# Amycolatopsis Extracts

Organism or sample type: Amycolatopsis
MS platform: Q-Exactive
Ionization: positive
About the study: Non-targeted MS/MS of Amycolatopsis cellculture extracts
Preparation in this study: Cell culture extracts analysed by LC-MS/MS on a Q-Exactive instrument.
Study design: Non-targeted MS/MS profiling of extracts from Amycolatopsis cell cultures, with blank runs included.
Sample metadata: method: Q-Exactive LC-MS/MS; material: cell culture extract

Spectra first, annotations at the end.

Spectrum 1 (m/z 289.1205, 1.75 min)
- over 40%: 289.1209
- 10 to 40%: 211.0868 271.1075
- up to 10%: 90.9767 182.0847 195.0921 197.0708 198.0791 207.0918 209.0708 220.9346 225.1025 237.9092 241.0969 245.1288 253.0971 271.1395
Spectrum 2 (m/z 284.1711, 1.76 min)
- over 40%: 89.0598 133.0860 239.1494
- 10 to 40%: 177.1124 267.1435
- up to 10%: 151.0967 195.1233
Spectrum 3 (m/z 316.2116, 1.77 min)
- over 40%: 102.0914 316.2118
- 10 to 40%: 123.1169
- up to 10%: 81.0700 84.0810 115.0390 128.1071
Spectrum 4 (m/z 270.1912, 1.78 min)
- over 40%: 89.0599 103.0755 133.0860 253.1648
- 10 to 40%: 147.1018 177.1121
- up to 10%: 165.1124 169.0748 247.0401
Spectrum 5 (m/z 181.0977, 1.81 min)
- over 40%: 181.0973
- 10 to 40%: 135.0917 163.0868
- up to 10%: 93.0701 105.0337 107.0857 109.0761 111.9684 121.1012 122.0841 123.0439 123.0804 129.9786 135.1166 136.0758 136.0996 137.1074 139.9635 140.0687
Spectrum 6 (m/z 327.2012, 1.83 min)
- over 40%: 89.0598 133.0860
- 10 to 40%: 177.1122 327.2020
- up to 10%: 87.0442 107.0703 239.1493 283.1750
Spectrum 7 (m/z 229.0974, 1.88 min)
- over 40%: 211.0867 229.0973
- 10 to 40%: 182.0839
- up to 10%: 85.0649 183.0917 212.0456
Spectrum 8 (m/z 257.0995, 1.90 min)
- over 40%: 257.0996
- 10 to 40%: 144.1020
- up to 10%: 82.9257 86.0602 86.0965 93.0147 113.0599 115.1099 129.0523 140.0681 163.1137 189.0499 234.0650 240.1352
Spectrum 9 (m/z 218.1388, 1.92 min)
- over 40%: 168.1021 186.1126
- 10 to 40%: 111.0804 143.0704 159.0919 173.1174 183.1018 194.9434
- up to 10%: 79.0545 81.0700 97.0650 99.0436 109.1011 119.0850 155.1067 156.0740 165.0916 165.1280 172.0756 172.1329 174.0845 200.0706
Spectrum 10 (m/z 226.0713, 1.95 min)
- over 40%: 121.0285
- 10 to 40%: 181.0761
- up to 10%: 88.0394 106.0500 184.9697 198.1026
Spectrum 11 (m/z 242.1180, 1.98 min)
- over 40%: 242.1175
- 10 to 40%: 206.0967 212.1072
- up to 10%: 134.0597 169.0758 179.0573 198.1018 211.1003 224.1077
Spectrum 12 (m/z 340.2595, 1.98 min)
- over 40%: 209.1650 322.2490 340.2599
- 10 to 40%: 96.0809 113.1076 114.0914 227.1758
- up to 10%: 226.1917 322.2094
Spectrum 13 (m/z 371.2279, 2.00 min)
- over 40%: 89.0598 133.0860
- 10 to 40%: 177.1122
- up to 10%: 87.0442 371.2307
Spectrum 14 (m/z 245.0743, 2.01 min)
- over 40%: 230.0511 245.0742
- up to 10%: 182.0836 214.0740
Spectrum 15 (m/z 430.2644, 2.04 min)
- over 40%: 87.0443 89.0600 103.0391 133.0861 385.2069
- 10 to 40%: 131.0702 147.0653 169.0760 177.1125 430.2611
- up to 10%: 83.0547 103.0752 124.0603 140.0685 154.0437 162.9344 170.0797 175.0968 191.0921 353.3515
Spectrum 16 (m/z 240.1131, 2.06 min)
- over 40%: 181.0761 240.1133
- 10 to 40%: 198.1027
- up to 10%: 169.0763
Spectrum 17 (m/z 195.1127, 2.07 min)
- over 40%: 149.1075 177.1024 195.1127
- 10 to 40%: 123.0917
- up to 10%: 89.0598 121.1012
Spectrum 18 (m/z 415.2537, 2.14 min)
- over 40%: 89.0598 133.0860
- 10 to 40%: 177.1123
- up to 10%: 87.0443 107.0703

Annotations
1 (289.1205): Not annotated.
2 (284.1711): Ion C11H26NO7+, likely [M+NH4]+ of C11H22O7; structure open.
Chance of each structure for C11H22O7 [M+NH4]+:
- O=COCCOCCOCCOCCOCCO (in silico) (21%)
- something else (79%)
Peak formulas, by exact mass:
- 267.1435 = C11H23O7+ loss of NH3
- 239.1494 = C10H23O6+ loss of CH3NO
- 177.1124 = C8H17O4+ loss of C3H9NO3
- 151.0967 = C6H15O4+ loss of C5H11NO3
- 133.0860 = C6H13O3+ loss of C5H13NO4
- 89.0598 = C4H9O2+ loss of C7H17NO5
3 (316.2116): Ion C16H30NO5+, likely [M+H]+ of C16H29NO5; structure open. Class: Fatty Acyls.
Chance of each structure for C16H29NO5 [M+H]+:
- COC(=O)CCC(=O)OCCN1C(C)(C)CC(O)CC1(C)C (11%)
- CC1(C)CC(OC(=O)CCCC(=O)O)CC(C)(C)N1CCO (in silico) (3%)
- COC(=O)CCC(=O)OC1CC(C)(C)N(CCO)C(C)(C)C1 (in silico) (3%)
- something else (83%)
Peak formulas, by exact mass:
- 316.2118 = C16H30NO5+ precursor
- 123.1169 = C9H15+ loss of C7H15NO5
- 102.0914 = C5H12NO+
- 81.0700 = C6H9+
4 (270.1912): 2,5,8,11,14-Pentaoxahexadecan-16-ol, COCCOCCOCCOCCOCCO; C11H24O6, [M+NH4]+. No standard was run. Class: Organooxygen compounds.
Chance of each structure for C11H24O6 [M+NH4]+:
- 2,5,8,11,14-Pentaoxahexadecan-16-ol, COCCOCCOCCOCCOCCO (95%)
- something else (5%)
Peak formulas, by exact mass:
- 253.1648 = C11H25O6+ loss of NH3
- 177.1121 = C8H17O4+ loss of C3H11NO2
- 147.1018 = C7H15O3+ (*CCOCCOCCOC)
- 133.0860 = C6H13O3+ loss of C5H15NO3
- 103.0755 = C5H11O2+ (*CCOCCOC)
- 89.0599 = C4H9O2+ loss of C7H19NO4
5 (181.0977): Composition C9H13N2O2+; not identified further.
Peak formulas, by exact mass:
- 181.0973 = C9H13N2O2+ precursor
- 163.0868 = C9H11N2O+ loss of H2O
- 136.0758 = C8H10NO+ loss of CH3NO
- 135.0917 = C8H11N2+ loss of CH2O2
- 109.0761 = C6H9N2+ loss of C3H4O2
- 107.0857 = C8H11+ loss of CH2N2O2
6 (327.2012): Composition C14H31O8+; not identified further. Class: Organooxygen compounds.
Peak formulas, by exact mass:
- 327.2020 = C14H31O8+ precursor
- 177.1122 = C8H17O4+ loss of C6H14O4
- 133.0860 = C6H13O3+ loss of C8H18O5
- 89.0598 = C4H9O2+
7 (229.0974): Ion C13H13N2O2+, likely [M+H]+ of C13H12N2O2; structure open.
Chance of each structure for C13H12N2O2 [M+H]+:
- 2-(2-aminoanilino)benzoic acid, Nc1ccccc1Nc1ccccc1C(=O)O (18%)
- 1-(9H-pyrido[3,4-b]indol-1-yl)ethane-1,2-diol, OCC(O)c1nccc2c1[nH]c1ccccc12 (9%)
- 9-amino-1,2-dihydroacridine-1,2-diol, Nc1c2c(nc3ccccc13)C=CC(O)C2O (9%)
- something else (64%)
Peak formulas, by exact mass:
- 229.0973 = C13H13N2O2+ precursor
- 211.0867 = C13H11N2O+ loss of H2O
- 182.0839 = C12H10N2+•
8 (257.0995): No annotation.
9 (218.1388): Composition C10H20NO4+; not identified further.
Peak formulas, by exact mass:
- 186.1126 = C9H16NO3+ loss of CH4O
- 183.1018 = C10H15O3+ loss of H2O + NH3
- 173.1174 = C9H17O3+ loss of CH3NO
- 172.1329 = C9H18NO2+ loss of CH2O2
- 168.1021 = C9H14NO2+ loss of CH6O2
- 155.1067 = C9H15O2+ loss of CH5NO2
- 143.0704 = C7H11O3+ loss of C3H9NO
- 111.0804 = C7H11O+ loss of C3H9NO3
- 109.1011 = C8H13+ loss of C2H7NO4
10 (226.0713): Composition C10H12NO5+; not identified further.
Peak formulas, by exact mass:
- 121.0285 = C7H5O2+ loss of C3H7NO3
- 106.0500 = C3H8NO3+ loss of C7H4O2
- 88.0394 = C3H6NO2+ loss of C7H6O3
11 (242.1180): Ion C15H16NO2+, likely [M+H]+ of C15H15NO2; structure open.
Chance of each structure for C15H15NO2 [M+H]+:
- [7-(hydroxymethyl)-5,6-dihydrophenanthridin-9-yl]methanol, OCc1cc(CO)c2c(c1)-c1ccccc1NC2 (10%)
- something else (90%)
Peak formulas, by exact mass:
- 242.1175 = C15H16NO2+ precursor
- 224.1077 = C15H14NO+ loss of H2O
- 212.1072 = C14H14NO+ loss of CH2O
- 211.1003 = C14H13NO+•
- 206.0967 = C15H12N+ loss of 2 H2O
- 134.0597 = C8H8NO+ loss of C7H8O
12 (340.2595): Composition C18H34N3O3+; not identified further. Class: Lactams.
Peak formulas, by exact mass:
- 340.2599 = C18H34N3O3+ precursor
- 322.2490 = C18H32N3O2+ loss of H2O
- 227.1758 = C12H23N2O2+ loss of C6H11NO
- 226.1917 = C12H24N3O+ loss of C6H10O2
- 209.1650 = C12H21N2O+ loss of C6H13NO2
- 114.0914 = C6H12NO+
- 113.1076 = C6H13N2+
- 96.0809 = C6H10N+
13 (371.2279): Octaethylene glycol, OCCOCCOCCOCCOCCOCCOCCOCCO; C16H34O9, [M+H]+. No standard was run. Class: Organooxygen compounds.
Chance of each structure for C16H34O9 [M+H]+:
- Octaethylene glycol, OCCOCCOCCOCCOCCOCCOCCOCCO (92%)
- something else (8%)
Peak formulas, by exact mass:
- 371.2307 = C16H35O9+ precursor
- 177.1122 = C8H17O4+ (*CCOCCOCCOCCO)
- 133.0860 = C6H13O3+ (*CCOCCOCCO)
- 89.0598 = C4H9O2+ (*CCOCCO)
- 87.0442 = C4H7O2+
14 (245.0743): Ion C13H13N2OS+, likely [M+H]+ of C13H12N2OS; structure open.
Chance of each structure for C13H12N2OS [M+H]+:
- Cc1ncc(S(C)=O)c2c1[nH]c1ccccc12 (in silico) (15%)
- something else (85%)
Peak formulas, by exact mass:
- 245.0742 = C13H13N2OS+ precursor
- 230.0511 = C12H10N2OS+•
15 (430.2644): Ion C18H40NO10+, likely [M+NH4]+ of C18H36O10; structure open.
Chance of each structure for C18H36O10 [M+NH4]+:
- CCOC(=O)COCCOCCOCCOCCOCCOCCOCCO (35%)
- COC(=O)CCOCCOCCOCCOCCOCCOCCOCCO (13%)
- something else (52%)
Peak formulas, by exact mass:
- 430.2611 = C18H40NO10+ precursor
- 385.2069 = C16H33O10+ loss of C2H7N
- 191.0921 = C8H15O5+
- 177.1125 = C8H17O4+
- 175.0968 = C8H15O4+
- 147.0653 = C6H11O4+
- 133.0861 = C6H13O3+
- 131.0702 = C6H11O3+
- 103.0752 = C5H11O2+
- 103.0391 = C4H7O3+
- 89.0600 = C4H9O2+
- 87.0443 = C4H7O2+
16 (240.1131): Ion C14H14N3O+, likely [M+H]+ of C14H13N3O; structure open.
Chance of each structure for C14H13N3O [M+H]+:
- CC(=O)NCc1nccc2c1[nH]c1ccccc12 (in silico) (10%)
- N-(4-quinoxalin-6-ylbut-3-ynyl)acetamide, CC(=O)NCCC#Cc1ccc2nccnc2c1 (5%)
- N-(4-quinoxalin-2-ylbut-3-ynyl)acetamide, CC(=O)NCCC#Cc1cnc2ccccc2n1 (4%)
- something else (81%)
Peak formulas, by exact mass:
- 240.1133 = C14H14N3O+ precursor
- 198.1027 = C12H12N3+ loss of C2H2O
- 181.0761 = C12H9N2+ loss of C2H5NO
17 (195.1127): Composition C10H15N2O2+; not identified further.
Chance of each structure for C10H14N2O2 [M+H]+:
- 3-ethyl-4-(1H-imidazol-5-ylmethyl)oxolan-2-one, CCC1C(=O)OCC1Cc1cnc[nH]1 (11%)
- Laccarin, CC(O)=C1C(O)=NC2C1=NCCC2C (7%)
- 3-(4,5,6,7-tetrahydro-1H-benzimidazol-2-yl)propanoic acid, O=C(O)CCc1nc2c([nH]1)CCCC2 (4%)
- something else (78%)
Peak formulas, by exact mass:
- 195.1127 = C10H15N2O2+ precursor
- 177.1024 = C10H13N2O+ loss of H2O
- 149.1075 = C9H13N2+ loss of CH2O2
- 123.0917 = C7H11N2+ loss of C3H4O2
18 (415.2537): Nonaethylene glycol, OCCOCCOCCOCCOCCOCCOCCOCCOCCO; C18H38O10, [M+H]+. No standard was run. Class: Organooxygen compounds.
Chance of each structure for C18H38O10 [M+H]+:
- Nonaethylene glycol, OCCOCCOCCOCCOCCOCCOCCOCCOCCO (92%)
- something else (8%)
Peak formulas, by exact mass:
- 177.1123 = C8H17O4+ (*CCOCCOCCOCCO)
- 133.0860 = C6H13O3+ (*CCOCCOCCO)
- 89.0598 = C4H9O2+ (*CCOCCO)
- 87.0443 = C4H7O2+
